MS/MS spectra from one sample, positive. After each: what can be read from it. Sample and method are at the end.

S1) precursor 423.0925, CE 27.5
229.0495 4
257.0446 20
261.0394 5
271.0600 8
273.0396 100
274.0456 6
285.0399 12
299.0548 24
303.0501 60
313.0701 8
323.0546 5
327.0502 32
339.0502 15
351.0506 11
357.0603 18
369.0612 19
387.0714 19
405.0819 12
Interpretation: [M+H]+, C19H18O11, C1(O)C(c2c(O)cc3oc4cc(O)c(O)cc4c(=O)c3c2O)OC(CO)C(O)C1O, Mangiferin [level 2] Ambiguous: 2-C-beta-Glucofuranosylmangiferin (O=c1c2cc(O)c(O)cc2oc2cc(O)c(C3OC(C(O)CO)C(O)C3O)c(O)c12) fits too.
Fragment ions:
  229.0495 C13H9O4+
  257.0446 C14H9O5+
  261.0394 C13H9O6+
  271.0600 C15H11O5+
  273.0396 C14H9O6+
  285.0399 C15H9O6+
  299.0548 C16H11O6+
  303.0501 C15H11O7+
  327.0502 C17H11O7+ loss of C2H8O4
  339.0502 C18H11O7+ loss of CH8O4
  351.0506 C19H11O7+ loss of H8O4
  357.0603 C18H13O8+ loss of CH6O3
  369.0612 C19H13O8+ loss of 3 H2O
  387.0714 C19H15O9+ loss of 2 H2O
  405.0819 C19H17O10+ loss of H2O

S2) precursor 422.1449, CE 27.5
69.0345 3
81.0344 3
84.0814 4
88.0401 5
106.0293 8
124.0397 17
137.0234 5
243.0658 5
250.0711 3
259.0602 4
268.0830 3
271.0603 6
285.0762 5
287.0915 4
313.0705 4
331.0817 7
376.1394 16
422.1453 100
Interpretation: Tentative composition C20H24NO9+.
Fragment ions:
  69.0345 C4H5O+
  81.0344 C5H5O+
  84.0814 C5H10N+
  88.0401 C3H6NO2+
  106.0293 C6H4NO+
  124.0397 C6H6NO2+
  137.0234 C7H5O3+
  243.0658 C14H11O4+
  250.0711 C12H12NO5+
  259.0602 C14H11O5+
  268.0830 C12H14NO6+
  271.0603 C15H11O5+
  285.0762 C16H13O5+
  287.0915 C16H15O5+
  313.0705 C17H13O6+
  331.0817 C17H15O7+ loss of C3H9NO2
  376.1394 C19H22NO7+ loss of CH2O2
  422.1453 C20H24NO9+ (precursor)

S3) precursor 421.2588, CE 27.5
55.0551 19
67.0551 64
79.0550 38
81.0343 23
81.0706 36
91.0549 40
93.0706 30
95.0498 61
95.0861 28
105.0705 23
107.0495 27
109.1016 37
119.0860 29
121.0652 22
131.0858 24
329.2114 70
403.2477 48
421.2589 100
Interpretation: The ion is C24H37O6+.
Fragment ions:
  55.0551 C4H7+
  67.0551 C5H7+
  79.0550 C6H7+
  81.0343 C5H5O+
  81.0706 C6H9+
  91.0549 C7H7+
  93.0706 C7H9+
  95.0498 C6H7O+
  95.0861 C7H11+
  105.0705 C8H9+
  107.0495 C7H7O+
  109.1016 C8H13+
  119.0860 C9H11+
  121.0652 C8H9O+
  131.0858 C10H11+
  329.2114 C21H29O3+ loss of C3H8O3
  403.2477 C24H35O5+ loss of H2O
  421.2589 C24H37O6+ (precursor)

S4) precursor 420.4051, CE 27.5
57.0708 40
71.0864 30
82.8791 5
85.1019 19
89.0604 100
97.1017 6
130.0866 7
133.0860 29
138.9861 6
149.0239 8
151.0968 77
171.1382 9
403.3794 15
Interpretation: Ion C24H54NO4+, likely [M+NH4]+ of C24H50O4; structure open.
Possible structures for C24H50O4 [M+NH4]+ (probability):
  2-[2-(2-octadecoxyethoxy)ethoxy]ethanol, CCCCCCCCCCCCCCCCCCOCCOCCOCCO 0.46
  CC(C)CCCCCCCCCCCCCCCOCCOCCOCCO (in silico) 0.06
  none of these 0.48
Fragment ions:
  57.0708 C4H9+
  71.0864 C5H11+
  85.1019 C6H13+
  97.1017 C7H13+
  151.0968 C6H15O4+
  171.1382 C10H19O2+
  403.3794 C24H51O4+ loss of NH3

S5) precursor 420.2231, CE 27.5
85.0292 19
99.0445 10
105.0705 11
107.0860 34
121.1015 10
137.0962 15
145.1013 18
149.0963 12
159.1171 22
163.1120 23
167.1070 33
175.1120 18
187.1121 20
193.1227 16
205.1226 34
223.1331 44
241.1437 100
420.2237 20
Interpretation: The ion is C19H34NO9+.
Fragment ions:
  85.0292 C4H5O2+
  99.0445 C5H7O2+
  105.0705 C8H9+
  107.0860 C8H11+
  121.1015 C9H13+
  137.0962 C9H13O+
  145.1013 C11H13+
  149.0963 C10H13O+
  159.1171 C12H15+
  163.1120 C11H15O+
  167.1070 C10H15O2+
  175.1120 C12H15O+
  187.1121 C13H15O+
  193.1227 C12H17O2+
  205.1226 C13H17O2+
  223.1331 C13H19O3+
  241.1437 C13H21O4+
  420.2237 C19H34NO9+ (precursor)

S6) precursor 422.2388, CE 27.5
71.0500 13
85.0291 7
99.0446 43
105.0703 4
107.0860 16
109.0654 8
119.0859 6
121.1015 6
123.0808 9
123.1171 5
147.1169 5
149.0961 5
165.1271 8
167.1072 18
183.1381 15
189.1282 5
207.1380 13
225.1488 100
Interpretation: Ion C19H36NO9+, likely [M+NH4]+ of C19H32O9; structure open.
Fragment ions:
  71.0500 C4H7O+
  85.0291 C4H5O2+
  99.0446 C5H7O2+
  105.0703 C8H9+
  107.0860 C8H11+
  109.0654 C7H9O+
  119.0859 C9H11+
  121.1015 C9H13+
  123.0808 C8H11O+
  123.1171 C9H15+
  147.1169 C11H15+
  149.0961 C10H13O+
  165.1271 C11H17O+
  167.1072 C10H15O2+
  183.1381 C11H19O2+
  189.1282 C13H17O+
  207.1380 C13H19O2+
  225.1488 C13H21O3+

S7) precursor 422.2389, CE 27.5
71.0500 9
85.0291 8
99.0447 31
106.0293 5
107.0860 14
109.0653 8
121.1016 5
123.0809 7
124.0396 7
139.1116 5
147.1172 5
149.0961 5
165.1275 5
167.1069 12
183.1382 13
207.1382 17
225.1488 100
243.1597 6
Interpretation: Ion C19H36NO9+, likely [M+NH4]+ of C19H32O9; structure open.
Fragment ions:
  71.0500 C4H7O+
  85.0291 C4H5O2+
  99.0447 C5H7O2+
  107.0860 C8H11+
  109.0653 C7H9O+
  121.1016 C9H13+
  123.0809 C8H11O+
  139.1116 C9H15O+
  147.1172 C11H15+
  149.0961 C10H13O+
  165.1275 C11H17O+
  167.1069 C10H15O2+
  183.1382 C11H19O2+
  207.1382 C13H19O2+
  225.1488 C13H21O3+
  243.1597 C13H23O4+

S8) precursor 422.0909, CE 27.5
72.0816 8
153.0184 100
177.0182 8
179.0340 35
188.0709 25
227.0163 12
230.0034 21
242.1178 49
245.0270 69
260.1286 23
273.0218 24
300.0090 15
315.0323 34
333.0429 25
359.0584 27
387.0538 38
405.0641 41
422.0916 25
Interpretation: Formula only (level 4): ion C19H20NO8S+; adduct uncertain.
Fragment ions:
  72.0816 C4H10N+
  153.0184 C7H5O4+
  177.0182 C9H5O4+
  179.0340 C9H7O4+
  188.0709 C11H10NO2+
  227.0163 C13H7O2S+
  242.1178 C15H16NO2+
  245.0270 C13H9O3S+
  260.1286 C15H18NO3+
  273.0218 C14H9O4S+
  300.0090 C15H8O5S+•
  315.0323 C16H11O5S+
  333.0429 C16H13O6S+ loss of C3H7NO2
  359.0584 C18H15O6S+ loss of CH5NO2
  387.0538 C19H15O7S+ loss of H2O + NH3
  405.0641 C19H17O8S+ loss of NH3
  422.0916 C19H20NO8S+ (precursor)

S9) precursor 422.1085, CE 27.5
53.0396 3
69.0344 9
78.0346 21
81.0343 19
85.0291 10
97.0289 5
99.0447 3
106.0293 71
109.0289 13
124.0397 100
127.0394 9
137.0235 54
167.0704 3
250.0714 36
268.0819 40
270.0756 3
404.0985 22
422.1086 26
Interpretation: Ion C19H20NO10+, likely [M+H]+ of C19H19NO10; structure open.
Fragment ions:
  69.0344 C4H5O+
  78.0346 C5H4N+
  81.0343 C5H5O+
  85.0291 C4H5O2+
  97.0289 C5H5O2+
  106.0293 C6H4NO+
  109.0289 C6H5O2+
  124.0397 C6H6NO2+
  127.0394 C6H7O3+
  137.0235 C7H5O3+
  250.0714 C12H12NO5+
  268.0819 C12H14NO6+
  404.0985 C19H18NO9+ loss of H2O
  422.1086 C19H20NO10+ (precursor)

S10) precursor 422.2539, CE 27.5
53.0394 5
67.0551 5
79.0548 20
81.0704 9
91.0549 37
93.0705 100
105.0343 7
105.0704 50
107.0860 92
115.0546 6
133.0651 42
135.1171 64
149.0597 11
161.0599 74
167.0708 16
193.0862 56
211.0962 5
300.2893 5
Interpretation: Ion C23H36NO6+, likely [M+NH4]+ of C23H32O6; structure open.
Fragment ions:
  53.0394 C4H5+
  67.0551 C5H7+
  79.0548 C6H7+
  81.0704 C6H9+
  91.0549 C7H7+
  93.0705 C7H9+
  105.0343 C7H5O+
  105.0704 C8H9+
  107.0860 C8H11+
  115.0546 C9H7+
  133.0651 C9H9O+
  135.1171 C10H15+
  149.0597 C9H9O2+
  161.0599 C10H9O2+
  167.0708 C9H11O3+
  193.0862 C11H13O3+
  211.0962 C11H15O4+

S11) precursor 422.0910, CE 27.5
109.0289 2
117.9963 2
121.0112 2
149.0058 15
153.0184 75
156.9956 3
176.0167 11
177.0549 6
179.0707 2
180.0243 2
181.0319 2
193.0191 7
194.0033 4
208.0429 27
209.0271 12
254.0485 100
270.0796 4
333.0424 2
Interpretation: Tentative composition C19H20NO8S+.
Fragment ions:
  149.0058 C8H5OS+
  153.0184 C7H5O4+
  176.0167 C9H6NOS+
  177.0549 C10H9O3+
  208.0429 C10H10NO2S+
  209.0271 C10H9O3S+
  254.0485 C11H12NO4S+

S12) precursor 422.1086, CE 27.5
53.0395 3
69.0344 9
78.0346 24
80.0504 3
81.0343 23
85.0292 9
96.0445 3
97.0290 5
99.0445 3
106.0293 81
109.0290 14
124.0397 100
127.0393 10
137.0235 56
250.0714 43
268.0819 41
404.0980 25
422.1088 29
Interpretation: Ion C19H20NO10+, likely [M+H]+ of C19H19NO10; structure open.
Fragment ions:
  69.0344 C4H5O+
  78.0346 C5H4N+
  81.0343 C5H5O+
  85.0292 C4H5O2+
  97.0290 C5H5O2+
  106.0293 C6H4NO+
  109.0290 C6H5O2+
  124.0397 C6H6NO2+
  127.0393 C6H7O3+
  137.0235 C7H5O3+
  250.0714 C12H12NO5+
  268.0819 C12H14NO6+
  404.0980 C19H18NO9+ loss of H2O
  422.1088 C19H20NO10+ (precursor)

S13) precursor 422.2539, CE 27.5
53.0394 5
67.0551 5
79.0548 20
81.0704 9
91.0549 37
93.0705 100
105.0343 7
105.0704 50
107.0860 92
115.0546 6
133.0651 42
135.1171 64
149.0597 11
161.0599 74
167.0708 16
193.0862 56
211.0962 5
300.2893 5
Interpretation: Ion C23H36NO6+, likely [M+NH4]+ of C23H32O6; structure open.
Fragment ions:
  53.0394 C4H5+
  67.0551 C5H7+
  79.0548 C6H7+
  81.0704 C6H9+
  91.0549 C7H7+
  93.0705 C7H9+
  105.0343 C7H5O+
  105.0704 C8H9+
  107.0860 C8H11+
  115.0546 C9H7+
  133.0651 C9H9O+
  135.1171 C10H15+
  149.0597 C9H9O2+
  161.0599 C10H9O2+
  167.0708 C9H11O3+
  193.0862 C11H13O3+
  211.0962 C11H15O4+

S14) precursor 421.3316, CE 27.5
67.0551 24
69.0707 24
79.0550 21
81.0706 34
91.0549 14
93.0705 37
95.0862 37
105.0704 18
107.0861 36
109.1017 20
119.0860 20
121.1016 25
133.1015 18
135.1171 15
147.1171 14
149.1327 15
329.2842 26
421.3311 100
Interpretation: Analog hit: MG 18:3 | [M+H]+ | delta +68.0626 | +C5H8. Ion C26H45O4+, neutral C26H44O4.
Fragment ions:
  67.0551 C5H7+
  69.0707 C5H9+
  79.0550 C6H7+
  81.0706 C6H9+
  91.0549 C7H7+
  93.0705 C7H9+
  95.0862 C7H11+
  105.0704 C8H9+
  107.0861 C8H11+
  109.1017 C8H13+
  119.0860 C9H11+
  121.1016 C9H13+
  133.1015 C10H13+
  135.1171 C10H15+
  147.1171 C11H15+
  149.1327 C11H17+
  329.2842 C23H37O+ loss of C3H8O3
  421.3311 C26H45O4+ (precursor)

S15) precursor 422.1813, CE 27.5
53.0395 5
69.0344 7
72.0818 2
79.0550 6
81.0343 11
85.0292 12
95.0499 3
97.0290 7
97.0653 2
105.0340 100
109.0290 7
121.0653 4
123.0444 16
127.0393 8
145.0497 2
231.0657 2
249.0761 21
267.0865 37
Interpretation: Ion C21H28NO8+, likely [M+NH4]+ of C21H24O8; structure open.
Possible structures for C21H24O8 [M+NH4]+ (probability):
  O=C(OCC1OC(OCCc2ccc(O)cc2)C(O)C(O)C1O)c1ccccc1 0.21
  O=C(OCC1OC(Oc2ccc(CCO)cc2)C(O)C(O)C1O)c1ccccc1 (in silico) 0.05
  none of these 0.74
Fragment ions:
  53.0395 C4H5+
  69.0344 C4H5O+
  79.0550 C6H7+
  81.0343 C5H5O+
  85.0292 C4H5O2+
  97.0290 C5H5O2+
  105.0340 C7H5O+
  109.0290 C6H5O2+
  121.0653 C8H9O+
  123.0444 C7H7O2+
  127.0393 C6H7O3+
  249.0761 C13H13O5+
  267.0865 C13H15O6+

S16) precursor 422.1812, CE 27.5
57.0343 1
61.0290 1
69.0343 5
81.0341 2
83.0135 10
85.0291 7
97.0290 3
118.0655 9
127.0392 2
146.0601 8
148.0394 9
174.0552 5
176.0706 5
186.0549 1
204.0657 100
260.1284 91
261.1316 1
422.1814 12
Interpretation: Ion C21H28NO8+, likely [M+H]+ of C21H27NO8; structure open.
Fragment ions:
  69.0343 C4H5O+
  83.0135 C4H3O2+
  85.0291 C4H5O2+
  118.0655 C8H8N+
  146.0601 C9H8NO+
  148.0394 C8H6NO2+
  174.0552 C10H8NO2+
  176.0706 C10H10NO2+
  204.0657 C11H10NO3+
  260.1284 C15H18NO3+
  422.1814 C21H28NO8+ (precursor)

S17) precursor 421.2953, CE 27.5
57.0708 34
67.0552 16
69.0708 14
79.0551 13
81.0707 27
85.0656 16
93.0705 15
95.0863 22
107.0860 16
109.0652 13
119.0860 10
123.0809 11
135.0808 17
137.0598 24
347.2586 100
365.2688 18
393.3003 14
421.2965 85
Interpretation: The ion is C25H41O5+.
Fragment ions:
  57.0708 C4H9+
  67.0552 C5H7+
  69.0708 C5H9+
  79.0551 C6H7+
  81.0707 C6H9+
  85.0656 C5H9O+
  93.0705 C7H9+
  95.0863 C7H11+
  107.0860 C8H11+
  109.0652 C7H9O+
  119.0860 C9H11+
  123.0809 C8H11O+
  135.0808 C9H11O+
  137.0598 C8H9O2+
  347.2586 C22H35O3+ loss of C3H6O2
  365.2688 C22H37O4+ loss of C3H4O
  393.3003 C24H41O4+ loss of CO
  421.2965 C25H41O5+ (precursor)

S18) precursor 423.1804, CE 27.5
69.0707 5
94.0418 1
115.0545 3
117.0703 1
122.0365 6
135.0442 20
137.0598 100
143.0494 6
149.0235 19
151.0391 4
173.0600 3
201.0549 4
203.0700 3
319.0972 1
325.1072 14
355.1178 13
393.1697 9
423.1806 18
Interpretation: The ion is C25H27O6+.
Fragment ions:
  69.0707 C5H9+
  135.0442 C8H7O2+
  137.0598 C8H9O2+
  143.0494 C10H7O+
  149.0235 C8H5O3+
  201.0549 C12H9O3+
  325.1072 C19H17O5+ loss of C6H10O
  355.1178 C20H19O6+ loss of C5H8
  393.1697 C24H25O5+ loss of CH2O
  423.1806 C25H27O6+ (precursor)

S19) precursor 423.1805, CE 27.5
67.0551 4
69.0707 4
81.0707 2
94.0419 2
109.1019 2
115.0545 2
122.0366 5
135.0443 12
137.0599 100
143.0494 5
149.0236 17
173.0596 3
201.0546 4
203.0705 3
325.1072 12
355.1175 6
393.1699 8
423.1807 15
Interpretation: The ion is C25H27O6+. Likely class: Furanoid lignans.
Fragment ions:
  69.0707 C5H9+
  135.0443 C8H7O2+
  137.0599 C8H9O2+
  143.0494 C10H7O+
  149.0236 C8H5O3+
  325.1072 C19H17O5+ loss of C6H10O
  355.1175 C20H19O6+ loss of C5H8
  393.1699 C24H25O5+ loss of CH2O
  423.1807 C25H27O6+ (precursor)

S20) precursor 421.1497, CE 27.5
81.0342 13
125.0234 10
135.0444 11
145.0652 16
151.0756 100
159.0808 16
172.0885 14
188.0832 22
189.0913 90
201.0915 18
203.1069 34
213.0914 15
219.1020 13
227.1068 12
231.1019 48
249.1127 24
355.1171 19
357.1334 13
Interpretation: Ion C21H25O9+, likely [M+H]+ of C21H24O9; structure open.
Fragment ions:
  81.0342 C5H5O+
  125.0234 C6H5O3+
  135.0444 C8H7O2+
  145.0652 C10H9O+
  151.0756 C9H11O2+
  159.0808 C11H11O+
  172.0885 C12H12O+•
  188.0832 C12H12O2+•
  189.0913 C12H13O2+
  201.0915 C13H13O2+
  203.1069 C13H15O2+
  213.0914 C14H13O2+
  219.1020 C13H15O3+
  227.1068 C15H15O2+
  231.1019 C14H15O3+
  249.1127 C14H17O4+
  357.1334 C20H21O6+ loss of CH2O2 + H2O

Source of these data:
Species named by the depositors: Zanthoxylum armatum
Mass spectrometer: Q Exactive
Project: Reference metabolome of Zanthoxylum armatum, several tissues, redundant spectra removed
